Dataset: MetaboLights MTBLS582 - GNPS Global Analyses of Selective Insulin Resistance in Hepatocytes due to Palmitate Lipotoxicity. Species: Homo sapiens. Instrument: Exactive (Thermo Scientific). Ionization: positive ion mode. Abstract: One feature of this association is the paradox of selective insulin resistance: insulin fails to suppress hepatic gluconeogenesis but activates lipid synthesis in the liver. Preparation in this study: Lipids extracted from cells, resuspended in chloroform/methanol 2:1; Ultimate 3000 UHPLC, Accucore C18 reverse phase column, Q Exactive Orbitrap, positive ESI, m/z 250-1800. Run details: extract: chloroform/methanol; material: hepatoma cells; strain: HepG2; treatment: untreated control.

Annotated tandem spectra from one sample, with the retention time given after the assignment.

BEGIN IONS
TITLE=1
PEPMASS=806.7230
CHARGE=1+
81.0705 34 C6H9+
83.0861 18 C6H11+
95.0862 59 C7H11+
97.1019 35 C7H13+
109.1015 26 C8H13+
121.1015 19 C9H13+
507.4407 27
521.4570 100 C33H61O4+
535.4718 41
575.5042 55 C37H67O4+
END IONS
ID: [M+NH4]+ of TG 47:2, C50H92O6 (rule-based lipid annotation). Observed at 29.6 min.

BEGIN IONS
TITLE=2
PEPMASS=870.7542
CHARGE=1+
81.0706 48 C6H9+
93.0705 23 C7H9+
95.0862 54 C7H11+
97.1017 22 C7H13+
109.1017 27 C8H13+
121.1013 32 C9H13+
135.1169 28 C10H15+
200.9523 22
575.5024 62
585.4875 100
END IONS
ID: triacylglycerol; TG 52:5; C55H96O6; [M+NH4]+. Observed at 29.5 min.

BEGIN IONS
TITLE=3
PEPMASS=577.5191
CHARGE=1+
81.0705 59 C6H9+
83.0861 58 C6H11+
85.1018 40 C6H13+
95.0860 98 C7H11+
97.1016 48 C7H13+
109.1016 56 C8H13+
111.1171 27 C8H15+
121.1012 24 C9H13+
135.1170 26 C10H15+
577.5185 100 precursor
END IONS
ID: The ion is C37H69O4+. Likely class: Glycerolipids. Confidence 1.00. Observed at 30.2 min.

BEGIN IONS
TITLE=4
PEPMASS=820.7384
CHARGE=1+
81.0706 35 C6H9+
83.0862 23 C6H11+
95.0860 51 C7H11+
97.1017 26 C7H13+
109.1015 29 C8H13+
121.1013 20 C9H13+
265.2527 15 C18H33O+
521.4561 100
549.4872 76
575.5025 56
END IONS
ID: [M+NH4]+ of TG 48:2, C51H94O6 (rule-based lipid annotation). Observed at 30.2 min.

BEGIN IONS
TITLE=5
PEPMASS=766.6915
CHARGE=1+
81.0706 47 C6H9+
83.0862 31 C6H11+
95.0861 66 C7H11+
109.1015 43 C8H13+
467.4088 32
493.4243 63
495.4402 77
521.4561 100
523.4718 31
549.4885 56 C35H65O4+
END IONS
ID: Level 3: TG 44:1 | C47H88O6 | [M+NH4]+. Sum composition; the individual chains are not resolved. Observed at 29.4 min.
